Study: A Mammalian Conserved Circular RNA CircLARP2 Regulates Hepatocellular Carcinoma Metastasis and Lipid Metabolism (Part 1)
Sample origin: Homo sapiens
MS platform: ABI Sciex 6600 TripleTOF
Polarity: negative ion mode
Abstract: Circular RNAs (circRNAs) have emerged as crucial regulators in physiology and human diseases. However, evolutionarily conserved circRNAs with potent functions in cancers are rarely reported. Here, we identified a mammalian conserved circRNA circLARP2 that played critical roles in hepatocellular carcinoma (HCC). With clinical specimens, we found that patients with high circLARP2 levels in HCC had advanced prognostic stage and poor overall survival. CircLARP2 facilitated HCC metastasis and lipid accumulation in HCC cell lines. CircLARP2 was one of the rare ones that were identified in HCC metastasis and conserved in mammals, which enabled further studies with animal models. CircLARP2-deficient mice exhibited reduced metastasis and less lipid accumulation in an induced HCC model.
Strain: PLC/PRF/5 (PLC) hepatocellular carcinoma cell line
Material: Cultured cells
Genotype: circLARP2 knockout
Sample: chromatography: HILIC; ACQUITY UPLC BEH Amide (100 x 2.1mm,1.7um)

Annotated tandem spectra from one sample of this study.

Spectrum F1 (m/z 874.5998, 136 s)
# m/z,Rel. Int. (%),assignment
89.025,2.1,
141.016,4.2,
327.228,6.3,C15H36O5P-
716.502,4.2,
716.524,4.2,
800.484,4.1,
800.556,100.0,C47H79NO7P- loss of C3H6O2
801.550,8.4,
801.566,10.5,
815.514,6.3,
[M+CH3COO]- of C48H82NO7P. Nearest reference: PC O-40:8; the fit is partial. Only the total of carbons and double bonds is known. Class: ether phosphatidylcholine.

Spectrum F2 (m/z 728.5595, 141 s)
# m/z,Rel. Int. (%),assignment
124.048,5.1,
253.207,10.2,
253.218,10.2,C16H29O2-
255.230,10.2,
267.225,2.6,
279.234,5.1,C18H31O2-
281.248,100.0,C18H33O2-
282.246,7.7,C17H32NO2-
464.306,7.7,
464.330,7.7,
Ion formula C41H79NO7P-; adduct and structure open. Likely class: Glycerophospholipids.

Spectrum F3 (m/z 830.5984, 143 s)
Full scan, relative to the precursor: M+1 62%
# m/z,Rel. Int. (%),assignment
281.245,41.1,
506.324,2.6,
748.525,2.6,
756.554,37.9,C42H79NO8P- loss of C3H6O2
757.555,2.0,
768.540,3.1,
770.571,100.0,C43H81NO8P- loss of C2H4O2
771.581,13.0,
830.594,7.5,C45H85NO10P- precursor
Ion C45H85NO10P-, likely [M+HCOO]- of C44H84NO8P; structure open. Likely class: Glycerophospholipids.

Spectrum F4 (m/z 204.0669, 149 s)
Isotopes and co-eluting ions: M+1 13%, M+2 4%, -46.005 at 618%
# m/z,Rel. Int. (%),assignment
61.991,33.3,
72.994,100.0,C2HO3-
74.001,33.3,
80.967,33.3,
116.057,100.0,
128.055,33.3,
130.066,66.7,C9H8N- loss of C2H2O3
142.064,66.7,
158.060,100.0,C10H8NO- loss of CH2O2
Ion formula C11H10NO3-; adduct and structure open.

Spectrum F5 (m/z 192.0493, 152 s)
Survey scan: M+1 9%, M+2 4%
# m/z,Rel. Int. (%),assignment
71.991,32.7,C2H2NS-
74.007,100.0,C2H4NS-
91.055,2.4,
117.036,14.6,C8H5O- loss of C2H5NS
Ion formula C10H10NOS-; adduct and structure open. Likely class: Benzene and substituted derivatives.

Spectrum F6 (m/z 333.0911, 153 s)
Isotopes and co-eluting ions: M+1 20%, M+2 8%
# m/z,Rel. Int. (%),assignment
71.991,5.0,C2H2NS-
74.006,100.0,C2H4NS-
171.057,2.1,C10H7N2O-
192.049,17.7,C10H10NOS-
Neutral formula C16H18N2O4S ([M-H]-); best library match Penicillin G, SMILES CC1(C)SC2C(N=C(O)Cc3ccccc3)C(=O)N2C1C(=O)O. Compound class: Carboxylic acids and derivatives.

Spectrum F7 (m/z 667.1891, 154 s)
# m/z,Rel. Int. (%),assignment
74.006,6.7,C2H4NS-
171.054,6.7,
192.047,100.0,
253.218,13.3,
289.088,6.7,
289.104,20.0,
327.210,6.7,
333.090,13.3,
355.078,6.7,
478.277,6.7,
Ion formula C32H35N4O8S2-; adduct and structure open. Likely class: Peptidomimetics.
Ranked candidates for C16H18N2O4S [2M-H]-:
  Penicillin G, CC1(C)SC2C(NC(=O)Cc3ccccc3)C(=O)N2C1C(=O)O, p=0.30
  benzylpenillic acid, CC1(C)SC2C(C(=O)O)N=C(Cc3ccccc3)N2C1C(=O)O, p=0.03
  something else, p=0.67

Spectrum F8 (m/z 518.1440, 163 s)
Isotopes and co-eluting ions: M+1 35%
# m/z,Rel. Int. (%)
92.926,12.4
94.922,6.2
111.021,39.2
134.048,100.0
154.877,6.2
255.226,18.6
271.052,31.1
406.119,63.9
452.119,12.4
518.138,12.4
No confident match or formula.

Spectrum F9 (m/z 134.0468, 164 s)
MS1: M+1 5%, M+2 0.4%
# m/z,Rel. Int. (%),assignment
41.015,3.5,
65.013,26.1,
66.006,3.5,
68.027,5.2,
80.025,3.5,C3H2N3- loss of C2H2N2
90.014,3.5,
92.026,31.8,C4H2N3- loss of CH2N2
107.035,100.0,
134.047,40.8,C5H4N5- precursor
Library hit: Adenine; C5H5N5; [M-H]-; n1cnc(N)c2nc[nH]c12. Stereochemistry is not determined. Belongs to Organoheterocyclic compounds / Imidazopyrimidines. May be an in-source fragment of F8.

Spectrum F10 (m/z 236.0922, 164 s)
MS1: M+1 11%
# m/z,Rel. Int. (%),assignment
43.020,10.0,C2H3O-
44.016,8.0,
72.007,6.0,
77.041,4.0,
88.041,100.0,C3H6NO2-
91.054,31.8,C7H7- (*Cc1ccccc1)
103.054,10.0,C8H7-
147.048,8.0,
164.071,4.0,C9H10NO2- (*NC(Cc1ccccc1)C(=O)O)
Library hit: N-lactoyl-phenylalanine; C12H15NO4; [M-H]-; CC(O)C(=O)NC(Cc1ccccc1)C(=O)O. Regioisomers cannot be ruled out by MS2. Compound class: Organic acids and derivatives / Carboxylic acids and derivatives.

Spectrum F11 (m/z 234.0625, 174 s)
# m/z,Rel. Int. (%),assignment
66.007,9.5,
119.035,58.3,C5H3N4-
120.019,14.3,
121.031,19.1,
145.051,14.3,C7H5N4- loss of C2H3NO3
146.038,14.3,
147.031,14.3,
162.042,100.0,C6H4N5O- loss of C3H4O2
191.045,43.2,
192.055,14.3,
Ion C9H8N5O3-, likely [M-H]- of C9H9N5O3; structure open.
Ranked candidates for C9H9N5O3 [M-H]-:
  2-amino-6-(1-hydroxy-2-oxopropyl)-3H-pteridin-4-one, CC(=O)C(O)c1cnc2nc(N)[nH]c(=O)c2n1, p=0.07
  3-(5H-purine-6-carbonylamino)propanoic acid, O=C(O)CCNC(=O)C1=NC=NC2=NC=NC21, p=0.06
  something else, p=0.87

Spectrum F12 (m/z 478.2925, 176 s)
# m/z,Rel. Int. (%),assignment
100.010,8.5,
134.042,12.8,
235.142,12.8,
253.213,45.3,
272.070,12.8,
281.246,70.7,
282.250,17.0,
299.160,12.8,C12H28O6P-
343.096,78.7,
344.094,100.0,
[M-H]- of LPE 18:1, C23H46NO7P (rule-based lipid annotation). Double-bond position and branching are not determined.

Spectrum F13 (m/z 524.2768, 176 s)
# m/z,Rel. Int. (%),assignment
152.996,3.7,
168.036,3.7,
196.038,7.4,C5H11NO5P-
279.234,7.4,C18H31O2-
281.250,100.0,C18H33O2-
283.238,18.4,
327.231,18.4,
464.312,7.4,
506.324,11.1,
524.271,25.8,
[M-H]- of LPE 22:6, C27H44NO7P (rule-based lipid annotation). The chain is known only by its carbons and double bonds.

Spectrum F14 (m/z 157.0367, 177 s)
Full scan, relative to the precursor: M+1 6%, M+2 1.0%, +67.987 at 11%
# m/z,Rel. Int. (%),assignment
41.998,100.0,CNO- cyanate
59.026,4.7,
71.023,7.2,
97.002,22.5,
114.029,13.1,
C4H6N4O3, seen as [M-H]-. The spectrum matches Allantoin, N1C(=O)NC(=O)C1NC(N)=O (MSI level 2). Compound class: Azoles.

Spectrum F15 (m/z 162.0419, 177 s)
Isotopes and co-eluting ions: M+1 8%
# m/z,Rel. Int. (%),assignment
41.014,9.4,
41.998,7.4,
50.005,5.9,
65.015,4.4,C3HN2- loss of C3H3N3O
67.030,7.4,C3H3N2- loss of C3HN3O
92.026,37.9,C4H2N3- loss of C2H2N2O
97.004,27.9,
114.026,7.4,
119.037,100.0,C5H3N4- loss of HNCO
144.029,5.9,
[M-H]- of C6H5N5O. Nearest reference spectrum Pterin, c12nccnc1[nH]c(=N)nc2O; the fit is partial, so an isomer is as likely. Belongs to Pteridines and derivatives. Co-elutes with F11, which gives this ion as a fragment: possibly formed in the source.

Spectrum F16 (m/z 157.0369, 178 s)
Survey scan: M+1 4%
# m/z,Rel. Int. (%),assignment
41.998,100.0,CNO- cyanate
59.023,7.7,
71.026,6.8,C2H3N2O- loss of C2H2N2O2
97.004,24.1,C3HN2O2- loss of CH4N2O
114.029,8.7,
Neutral formula C4H6N4O3 ([M-H]-); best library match Allantoin, SMILES NC(=O)NC1NC(=O)NC1=O. No standard was run, so an isomer is possible. Compound class: Organoheterocyclic compounds / Azoles.

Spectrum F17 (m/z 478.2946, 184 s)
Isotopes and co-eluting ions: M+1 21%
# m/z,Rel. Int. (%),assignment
78.959,6.4,O3P-
168.042,4.8,C4H11NO4P-
171.009,3.2,
196.034,4.8,
253.218,100.0,C16H29O2-
281.246,88.0,
343.099,6.4,
344.094,19.3,
436.282,23.9,C21H43NO6P- loss of C2H2O
478.289,18.7,C23H45NO7P- precursor
Level 3: LPE 18:1 | C23H46NO7P | [M-H]-.

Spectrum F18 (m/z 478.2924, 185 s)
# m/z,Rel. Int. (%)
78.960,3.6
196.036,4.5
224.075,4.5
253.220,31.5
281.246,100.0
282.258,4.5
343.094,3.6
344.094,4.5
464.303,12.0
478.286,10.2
Fragments are those of a lysophosphatidylethanolamine. Mass fits LPE 18:1, C23H46NO7P, as [M-H]-.

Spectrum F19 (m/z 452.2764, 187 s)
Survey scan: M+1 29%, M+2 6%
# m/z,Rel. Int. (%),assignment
78.955,12.4,
130.084,4.1,
134.048,12.4,
152.989,8.2,
171.006,8.2,C3H8O6P-
196.040,12.4,
227.197,51.5,
255.234,100.0,C16H31O2-
317.075,16.5,
452.274,50.0,C21H43NO7P- precursor
lysophosphatidylethanolamine; LPE 16:0; C21H44NO7P; [M-H]-.

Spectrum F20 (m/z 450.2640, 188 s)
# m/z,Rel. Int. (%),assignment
91.061,25.0,
98.019,25.0,
140.010,25.0,C2H7NO4P-
189.095,25.0,
196.038,25.0,C5H11NO5P-
229.133,75.0,
233.089,25.0,
253.216,100.0,C16H29O2-
253.247,25.0,
254.216,25.0,
LPE 16:1, C21H42NO7P, [M-H]-; lysophosphatidylethanolamine by its class-specific fragments. Double-bond position and branching are not determined.

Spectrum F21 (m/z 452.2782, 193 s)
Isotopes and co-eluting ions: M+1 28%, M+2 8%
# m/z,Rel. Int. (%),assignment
145.104,5.9,C11H13-
196.036,5.9,
224.065,3.9,
227.203,47.6,C14H27O2-
242.081,3.9,
255.234,100.0,C16H31O2-
409.348,23.0,
LPE 16:0, C21H44NO7P, [M-H]-; lysophosphatidylethanolamine by its class-specific fragments.

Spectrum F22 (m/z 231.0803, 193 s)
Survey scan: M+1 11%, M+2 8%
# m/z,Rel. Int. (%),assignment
41.999,8.0,CNO-
74.024,100.0,C2H4NO2-
87.011,8.0,
94.924,4.0,
97.927,4.0,
153.098,8.0,
185.093,8.0,C8H13N2O3- loss of CH2S
Ion C9H15N2O3S-, likely [M-H]- of C9H16N2O3S; structure open. Likely class: Carboxylic acids and derivatives.
Ranked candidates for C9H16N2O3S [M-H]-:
  CCCC1NC(C(=O)NCC(=O)O)CS1 (in silico), p=0.09
  CC(C)C1NC(C(=O)NCC(=O)O)CS1 (in silico), p=0.05
  CC1NC(C(=O)NCC(=O)O)C(C)(C)S1 (in silico), p=0.03
  something else, p=0.83

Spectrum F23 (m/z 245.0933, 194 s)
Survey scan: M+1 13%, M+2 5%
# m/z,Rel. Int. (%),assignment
42.002,7.9,
58.030,7.9,C2H4NO-
72.045,7.9,C3H6NO-
74.024,100.0,C2H4NO2- glycinate
98.023,11.9,C4H4NO2-
116.051,19.8,C8H6N- (*c1c[nH]c2ccccc12)
130.068,7.9,
142.066,11.9,C10H8N-
159.092,7.9,C10H11N2- loss of C3H2O3
167.123,7.9,
[M-H]- of N-Acetyltryptophan (C13H14N2O3); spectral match. CC(=O)NC(Cc1c[nH]c2ccccc12)C(=O)O. Belongs to Organic acids and derivatives / Carboxylic acids and derivatives.

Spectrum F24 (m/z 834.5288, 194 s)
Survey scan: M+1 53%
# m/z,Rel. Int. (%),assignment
78.957,3.1,
152.992,3.1,
283.262,3.1,C18H35O2-
417.235,6.2,
419.252,6.2,
437.259,3.1,
630.378,4.6,C32H57NO9P-
747.499,55.8,
748.510,6.2,
834.531,100.0,C46H77NO10P- precursor
Ion C46H77NO10P-, likely [M-H]- of C46H78NO10P; structure open. Likely class: Glycerophospholipids.

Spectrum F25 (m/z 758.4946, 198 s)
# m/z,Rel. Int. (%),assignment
78.954,4.0,
253.211,8.0,
281.246,8.0,
417.238,8.0,
671.463,66.4,C37H68O8P- loss of C3H5NO2
672.465,8.0,
713.320,8.0,
713.399,8.0,
713.481,39.9,C39H70O9P- loss of CH3NO
758.500,100.0,C40H73NO10P- precursor
Ion C40H73NO10P-, likely [M-H]- of C40H74NO10P; structure open. Likely class: Glycerophospholipids.

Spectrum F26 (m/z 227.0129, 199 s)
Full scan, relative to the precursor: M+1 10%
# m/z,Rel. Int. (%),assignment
41.998,27.0,CNO-
56.980,81.7,C2HS-
57.976,100.0,CNS-
59.995,9.2,
85.000,18.5,
94.922,13.9,
95.025,23.1,C4H3N2O-
102.004,23.1,
114.000,18.5,
126.001,82.7,C5H4NOS-
Ion C8H7N2O4S-, likely [M-H]- of C8H8N2O4S; structure open. Likely class: Carboxylic acids and derivatives.

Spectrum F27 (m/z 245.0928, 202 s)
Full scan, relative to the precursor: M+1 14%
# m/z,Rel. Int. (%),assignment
42.001,12.3,
58.030,31.3,C2H4NO-
72.044,8.2,C3H6NO-
74.026,100.0,C2H4NO2- glycinate
98.026,24.4,
116.050,41.1,C8H6N- (*c1c[nH]c2ccccc12)
130.065,12.3,C9H8N- (*Cc1c[nH]c2ccccc12)
142.066,16.4,C10H8N-
159.095,12.3,
203.086,20.4,
[M-H]-, C13H14N2O3, CC(=O)NC(Cc1c[nH]c2ccccc12)C(=O)O, N-Acetyltryptophan [level 2]. Class: Carboxylic acids and derivatives.

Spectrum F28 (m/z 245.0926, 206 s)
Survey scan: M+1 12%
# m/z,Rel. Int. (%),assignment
42.000,10.0,CNO- cyanate
58.031,20.0,
72.044,20.0,C3H6NO-
74.027,100.0,
98.025,26.1,C4H4NO2-
116.051,64.0,C8H6N- (*c1c[nH]c2ccccc12)
130.065,15.0,C9H8N- (*Cc1c[nH]c2ccccc12)
142.071,15.0,
159.090,10.0,
203.084,25.0,C11H11N2O2- loss of C2H2O
Level 2: N-Acetyltryptophan | C13H14N2O3 | [M-H]- | CC(=O)NC(Cc1c[nH]c2ccccc12)C(=O)O. Class: Carboxylic acids and derivatives.

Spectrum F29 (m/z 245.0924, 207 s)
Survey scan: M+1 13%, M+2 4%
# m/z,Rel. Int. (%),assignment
42.000,10.2,
58.029,22.9,C2H4NO-
72.047,17.7,C3H6NO-
74.024,100.0,C2H4NO2- glycinate
98.021,18.4,
116.051,34.8,C8H6N- (*c1c[nH]c2ccccc12)
130.066,11.4,C9H8N- (*Cc1c[nH]c2ccccc12)
142.066,26.4,C10H8N-
159.093,16.3,C10H11N2- loss of C3H2O3
203.080,14.0,
Neutral formula C13H14N2O3 ([M-H]-); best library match N-Acetyltryptophan, SMILES O=C(O)C(Cc1c[nH]c2ccccc12)NC(C)=O. Isomers are not excluded. Belongs to Carboxylic acids and derivatives.

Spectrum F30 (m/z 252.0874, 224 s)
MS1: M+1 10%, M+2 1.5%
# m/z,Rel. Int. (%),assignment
43.018,15.1,
44.014,8.1,
88.041,100.0,C3H6NO2-
102.054,6.3,
107.048,14.5,
119.049,31.1,C8H7O-
134.058,8.8,
136.076,31.4,C8H10NO-
163.043,10.4,
180.066,16.1,C9H10NO3- loss of C3H4O2
Putatively N-Lactoyl-tyrosine (N-Lac-Tyr) (C12H15NO5, [M-H]-): OC(C)C(O)=NC(Cc1ccc(O)cc1)C(=O)O. Belongs to Organic acids and derivatives > Carboxylic acids and derivatives.
